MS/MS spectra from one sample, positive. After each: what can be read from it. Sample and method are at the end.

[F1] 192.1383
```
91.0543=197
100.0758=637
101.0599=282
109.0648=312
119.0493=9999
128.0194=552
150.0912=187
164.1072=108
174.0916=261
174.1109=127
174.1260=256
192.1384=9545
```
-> Assigned ions: 119.0493 C8H7O+, 100.0758 C5H10NO+. Ion formula C12H18NO+; adduct and structure open. Likely class: Benzene and substituted derivatives. Elutes at 222 s.

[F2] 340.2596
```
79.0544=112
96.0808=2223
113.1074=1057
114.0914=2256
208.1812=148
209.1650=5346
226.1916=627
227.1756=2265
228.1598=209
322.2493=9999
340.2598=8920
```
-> Assigned ions: 322.2493 C18H32N3O2+, 227.1756 C12H23N2O2+, 209.1650 C12H21N2O+. Ion formula C18H34N3O3+; adduct and structure open. Likely class: Lactams. Elutes at 223 s.

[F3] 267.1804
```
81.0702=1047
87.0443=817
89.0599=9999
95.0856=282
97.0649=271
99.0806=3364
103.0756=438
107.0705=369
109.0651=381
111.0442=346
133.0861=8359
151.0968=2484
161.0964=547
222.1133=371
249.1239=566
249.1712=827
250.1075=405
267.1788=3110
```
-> Peaks explained: 151.0968 C6H15O4+, 133.0861 C6H13O3+, 99.0806 C6H11O+, 89.0599 C4H9O2+, 87.0443 C4H7O2+, 81.0702 C6H9+. C12H27O6+; most likely C12H26O6 as [M+H]+. No structure assigned. Elutes at 219 s.

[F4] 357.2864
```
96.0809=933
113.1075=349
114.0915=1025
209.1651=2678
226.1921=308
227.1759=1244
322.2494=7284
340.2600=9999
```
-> Peaks explained: 340.2600 C18H34N3O3+, 322.2494 C18H32N3O2+. Ion formula C18H37N4O3+; adduct and structure open. Elutes at 222 s.
Chance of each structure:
  0.22 O=C1CCCCCNC(=O)CCCCCNC(=O)CCCCCN1 as [M+NH4]+
  0.05 NCCCCCC(=O)NCCCCCC(=O)NCCCCCC(N)=O as [M+H]+ (in silico)
  0.73 something else

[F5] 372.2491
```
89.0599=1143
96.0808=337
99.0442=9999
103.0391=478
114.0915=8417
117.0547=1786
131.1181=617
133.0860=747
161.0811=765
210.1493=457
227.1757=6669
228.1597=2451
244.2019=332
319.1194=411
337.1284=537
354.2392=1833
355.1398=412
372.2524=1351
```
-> Fragments: 354.2392 C18H32N3O4+, 228.1597 C12H22NO3+, 227.1757 C12H23N2O2+, 117.0547 C5H9O3+, 114.0915 C6H12NO+, 99.0442 C5H7O2+. C18H34N3O5+; most likely C18H33N3O5 as [M+H]+. No structure assigned. Elutes at 226 s.

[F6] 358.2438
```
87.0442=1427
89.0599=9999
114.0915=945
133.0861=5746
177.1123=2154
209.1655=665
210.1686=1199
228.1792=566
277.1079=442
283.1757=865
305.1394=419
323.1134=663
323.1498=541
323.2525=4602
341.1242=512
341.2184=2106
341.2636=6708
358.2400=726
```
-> Fragments: 133.0861 C6H13O3+, 89.0599 C4H9O2+. C15H36NO8+; most likely C15H32O8 as [M+NH4]+. No structure assigned. Likely class: Organooxygen compounds. Elutes at 222 s.
Chance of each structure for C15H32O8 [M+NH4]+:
  0.05 OCCCOCCOCCOCCOCCOCCOCCO
  0.03 COCCOCCOCCOCCOCCOCCOCCO
  0.03 CC(O)COCCOCCOCCOCCOCCOCCO
  0.89 something else

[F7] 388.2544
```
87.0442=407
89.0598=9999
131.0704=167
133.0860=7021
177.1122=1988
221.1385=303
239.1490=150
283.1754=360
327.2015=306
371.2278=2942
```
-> Main product ions: 133.0860 C6H13O3+, 89.0598 C4H9O2+. [M+NH4]+ of C16H34O9: Octaethylene glycol, OCCOCCOCCOCCOCCOCCOCCOCCO. Likely class: Organooxygen compounds. Elutes at 218 s.
Chance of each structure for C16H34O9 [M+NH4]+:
  0.92 Octaethylene glycol, OCCOCCOCCOCCOCCOCCOCCOCCO
  0.08 something else

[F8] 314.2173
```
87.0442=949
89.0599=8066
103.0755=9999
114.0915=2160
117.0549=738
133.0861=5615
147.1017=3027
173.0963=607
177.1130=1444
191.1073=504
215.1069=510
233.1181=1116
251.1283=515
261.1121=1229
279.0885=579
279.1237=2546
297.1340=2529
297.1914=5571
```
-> Fragment formulas: 297.1914 C13H29O7+, 133.0861 C6H13O3+, 103.0755 C5H11O2+, 89.0599 C4H9O2+. Ion formula C13H32NO7+; adduct and structure open. Elutes at 219 s.

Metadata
Source given for the study: environmental samples
Acquired on: Q Exactive
Study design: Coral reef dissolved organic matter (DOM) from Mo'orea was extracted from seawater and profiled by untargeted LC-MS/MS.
Setting: coral reef, Mo'orea
Method: Q Exactive LC-MS/MS, PPL extract
Material: seawater DOM (PPL extract)
Project: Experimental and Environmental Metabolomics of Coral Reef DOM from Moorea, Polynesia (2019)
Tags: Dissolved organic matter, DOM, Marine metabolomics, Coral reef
